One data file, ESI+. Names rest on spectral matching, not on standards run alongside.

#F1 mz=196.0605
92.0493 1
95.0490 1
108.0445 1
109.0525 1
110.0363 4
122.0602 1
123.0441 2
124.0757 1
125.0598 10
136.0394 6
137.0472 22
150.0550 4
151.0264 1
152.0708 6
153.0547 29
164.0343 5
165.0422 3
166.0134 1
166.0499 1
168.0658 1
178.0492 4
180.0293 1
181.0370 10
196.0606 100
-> Fragments: 178.0492 C9H8NO3+, 164.0343 C8H6NO3+, 153.0547 C8H9O3+, 152.0708 C8H10NO2+, 136.0394 C7H6NO2+, 125.0598 C7H9O2+. Composition C9H10NO4+; not identified further. Estimated probability 1.00. tR 2.1 min.

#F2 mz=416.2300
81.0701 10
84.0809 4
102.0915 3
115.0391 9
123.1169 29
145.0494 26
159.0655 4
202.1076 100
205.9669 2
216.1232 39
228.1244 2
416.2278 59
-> Assigned ions: 216.1232 C10H18NO4+, 202.1076 C9H16NO4+, 145.0494 C6H9O4+, 123.1169 C9H15+, 115.0391 C5H7O3+, 81.0701 C6H9+. Likely formula C20H33NO8 ([M+H]+, ion C20H34NO8+). Estimated probability 0.95. tR 2.2 min.
Candidates for C20H33NO8 [M+H]+, with the chance of each: COC(=O)CCC(=O)OC1CC(C)(C)N(CCOC(=O)CCC(=O)O)C(C)(C)C1 (in silico): 0.21 | something else: 0.79

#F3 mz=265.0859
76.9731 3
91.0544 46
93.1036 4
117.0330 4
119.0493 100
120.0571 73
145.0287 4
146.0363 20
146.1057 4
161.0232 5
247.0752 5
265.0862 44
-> Peaks explained: 119.0493 C8H7O+, 91.0544 C7H7+. Composition C17H13O3+; not identified further. Estimated probability 0.98. tR 2.2 min.

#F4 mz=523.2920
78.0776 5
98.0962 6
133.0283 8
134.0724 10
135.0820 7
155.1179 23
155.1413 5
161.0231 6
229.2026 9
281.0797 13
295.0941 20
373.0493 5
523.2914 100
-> Fragments: 229.2026 C11H25N4O+, 155.1179 C8H15N2O+. Likely formula C29H38N4O5 ([M+H]+, ion C29H39N4O5+). Estimated probability 0.92. tR 2.3 min.
Candidates for C29H38N4O5 [M+H]+, with the chance of each: Ephedradine B, COc1cc(C2Oc3ccc4cc3C2C(=O)N2CCCCNCCCNC4CC(O)=NCCC2)ccc1O: 0.11 | COc1cc2cc3c1OC(c1ccc(O)cc1)C3C(=O)N1CCCCNCCCNC2CC(=O)NCCC1: 0.06 | COc1ccc(C2Oc3c(O)cc4cc3C2C(=O)N2CCCCNCCCNC4CC(=O)NCCC2)cc1 (in silico): 0.05 | something else: 0.78

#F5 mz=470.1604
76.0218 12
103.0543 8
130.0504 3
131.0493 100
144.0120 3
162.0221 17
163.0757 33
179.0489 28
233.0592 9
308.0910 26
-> Fragment formulas: 163.0757 C10H11O2+, 162.0221 C5H8NO3S+, 131.0493 C9H7O+, 76.0218 C2H6NS+. Likely formula C20H27N3O8S ([M+H]+, ion C20H28N3O8S+). Estimated probability 0.99. tR 2.3 min.
Candidates for C20H27N3O8S [M+H]+, with the chance of each: COc1cc(C=CCSCC(NC(=O)CCC(N)C(=O)O)C(=O)NCC(=O)O)ccc1O: 0.23 | COc1cc(C=CCNC(CCC(=O)NC(CS)C(=O)NCC(=O)O)C(=O)O)ccc1O (in silico): 0.05 | something else: 0.72

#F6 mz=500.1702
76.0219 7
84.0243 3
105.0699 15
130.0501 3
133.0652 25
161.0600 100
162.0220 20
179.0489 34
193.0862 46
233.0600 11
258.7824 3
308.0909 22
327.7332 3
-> Fragment formulas: 193.0862 C11H13O3+, 161.0600 C10H9O2+. Likely formula C21H29N3O9S ([M+H]+, ion C21H30N3O9S+). Estimated probability 1.00. tR 2.3 min.
Candidates for C21H29N3O9S [M+H]+, with the chance of each: S-sinapylglutathione, COc1cc(C=CCSCC(NC(=O)CCC(N)C(=O)O)C(=O)NCC(=O)O)cc(OC)c1O: 0.43 | sinapyl-glutathione, COc1cc(C=CCNC(CCC(=O)NC(CS)C(=O)NCC(=O)O)C(=O)O)cc(OC)c1O: 0.06 | something else: 0.51

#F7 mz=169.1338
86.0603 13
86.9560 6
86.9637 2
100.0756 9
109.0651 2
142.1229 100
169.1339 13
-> Main product ions: 142.1229 C8H16NO+, 86.0603 C4H8NO+. Likely formula C9H16N2O ([M+H]+, ion C9H17N2O+). Estimated probability 0.94. tR 2.3 min.
Candidates for C9H16N2O [M+H]+, with the chance of each: 4-butylmorpholine-3-carbonitrile, CCCCN1CCOCC1C#N: 0.30 | something else: 0.70

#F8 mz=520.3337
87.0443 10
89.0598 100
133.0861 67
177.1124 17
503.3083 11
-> The precursor loses H3N (ammonia) to 503.3083. undecaethylene glycol, C22H46O12, [M+NH4]+, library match (level 2). SMILES OCCOCCOCCOCCOCCOCCOCCOCCOCCOCCOCCO. tR 2.3 min.

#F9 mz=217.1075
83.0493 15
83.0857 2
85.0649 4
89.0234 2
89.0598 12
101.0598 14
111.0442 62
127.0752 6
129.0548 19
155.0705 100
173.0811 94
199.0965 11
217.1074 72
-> Peaks explained: 173.0811 C8H13O4+, 155.0705 C8H11O3+. Composition C10H17O5+; not identified further. Estimated probability 0.99. tR 2.3 min.

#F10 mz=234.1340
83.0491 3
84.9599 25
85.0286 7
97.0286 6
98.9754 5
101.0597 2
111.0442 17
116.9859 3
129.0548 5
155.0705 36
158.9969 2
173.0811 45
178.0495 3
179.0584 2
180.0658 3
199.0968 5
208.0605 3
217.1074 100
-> Fragments: 217.1074 C10H17O5+, 173.0811 C8H13O4+, 155.0705 C8H11O3+, 111.0442 C6H7O2+, 97.0286 C5H5O2+, 85.0286 C4H5O2+. Composition C10H20NO5+; not identified further. Estimated probability 1.00. tR 2.4 min.

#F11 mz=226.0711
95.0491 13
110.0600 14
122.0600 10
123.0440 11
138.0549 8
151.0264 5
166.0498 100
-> Peaks explained: 166.0498 C8H8NO3+, 138.0549 C7H8NO2+, 123.0440 C7H7O2+, 122.0600 C7H8NO+, 110.0600 C6H8NO+, 95.0491 C6H7O+. Composition C10H12NO5+; not identified further. Estimated probability 1.00. tR 2.4 min.

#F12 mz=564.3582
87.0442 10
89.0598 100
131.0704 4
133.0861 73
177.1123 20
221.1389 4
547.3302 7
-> Peaks explained: 177.1123 C8H17O4+, 133.0861 C6H13O3+, 89.0598 C4H9O2+. dodecaethylene glycol, C24H50O13, [M+NH4]+, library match (level 2). SMILES C(COCCO)OCCOCCOCCOCCOCCOCCOCCOCCOCCOCCO. tR 2.4 min.

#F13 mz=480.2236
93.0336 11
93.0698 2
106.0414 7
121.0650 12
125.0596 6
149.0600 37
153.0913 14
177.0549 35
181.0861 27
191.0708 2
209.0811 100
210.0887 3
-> Fragments: 209.0811 C11H13O4+, 177.0549 C10H9O3+, 149.0600 C9H9O2+. Likely formula C24H30O9 ([M+NH4]+, ion C24H34NO9+). Estimated probability 0.97. tR 2.4 min.

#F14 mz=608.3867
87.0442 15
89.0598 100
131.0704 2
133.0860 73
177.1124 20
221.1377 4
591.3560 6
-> Fragment formulas: 221.1377 C10H21O5+, 177.1124 C8H17O4+, 133.0860 C6H13O3+, 89.0598 C4H9O2+, 87.0442 C4H7O2+. [M+NH4]+ of C26H54O14. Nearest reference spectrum HO-PEG13-OH, OCCOCCOCCOCCOCCOCCOCCOCCOCCOCCOCCOCCOCCO; the fit is partial, so an isomer is as likely. tR 2.5 min.

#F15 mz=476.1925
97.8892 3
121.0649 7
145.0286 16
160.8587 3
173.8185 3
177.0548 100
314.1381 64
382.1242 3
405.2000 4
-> Main product ions: 314.1381 C18H20NO4+, 177.0548 C10H9O3+, 145.0286 C9H5O2+. Likely formula C24H29NO9 ([M+H]+, ion C24H30NO9+). Class: Organooxygen compounds. Estimated probability 1.00. tR 2.5 min.
Candidates for C24H29NO9 [M+H]+, with the chance of each: COc1cc(C=CC(=O)NCCc2ccc(O)cc2)ccc1OC1OC(CO)C(O)C(O)C1O: 0.47 | N-feruloyl tyramine-4-O-glucoside, COc1cc(C=CC(=O)NCCc2ccc(OC3OC(CO)C(O)C(O)C3O)cc2)ccc1O: 0.30 | something else: 0.23

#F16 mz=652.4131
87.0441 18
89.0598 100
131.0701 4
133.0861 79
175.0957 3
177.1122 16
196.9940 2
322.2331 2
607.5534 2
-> Assigned ions: 133.0861 C6H13O3+, 89.0598 C4H9O2+, 87.0441 C4H7O2+. C28H58O15, [M+NH4]+: HO-PEG14-OH or an isomer (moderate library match). OCCOCCOCCOCCOCCOCCOCCOCCOCCOCCOCCOCCOCCOCCO. tR 2.5 min.

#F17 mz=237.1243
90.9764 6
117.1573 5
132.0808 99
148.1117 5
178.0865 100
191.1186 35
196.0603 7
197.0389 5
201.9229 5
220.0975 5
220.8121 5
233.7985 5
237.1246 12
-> Fragment formulas: 220.0975 C12H14NO3+, 191.1186 C11H15N2O+, 178.0865 C10H12NO2+, 132.0808 C9H10N+. Likely formula C12H16N2O3 ([M+H]+, ion C12H17N2O3+). Estimated probability 0.91. tR 2.6 min.

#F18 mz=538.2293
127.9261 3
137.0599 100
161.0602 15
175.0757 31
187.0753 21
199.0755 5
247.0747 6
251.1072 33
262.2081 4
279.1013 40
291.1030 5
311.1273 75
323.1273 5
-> Peaks explained: 311.1273 C19H19O4+, 279.1013 C18H15O3+, 137.0599 C8H9O2+. Formula C26H32O11, ion [M+NH4]+. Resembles Dehydrodiconiferyl alcohol 4-O-beta-D-glucopyranoside (COc1cc(C2Oc3c(OC)cc(C=CCO)cc3C2CO)ccc1OC1OC(CO)C(O)C(O)C1O) but not peak for peak; possibly an isomer. tR 2.7 min.

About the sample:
Organism or sample type: Zea mays, Bacillus subtilis
Acquired on: Q-Exactive
Preparation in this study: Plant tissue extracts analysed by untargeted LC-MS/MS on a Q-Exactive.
Sample metadata: material: root; time: time point T4
Study: Corn Time Laps II
Keywords: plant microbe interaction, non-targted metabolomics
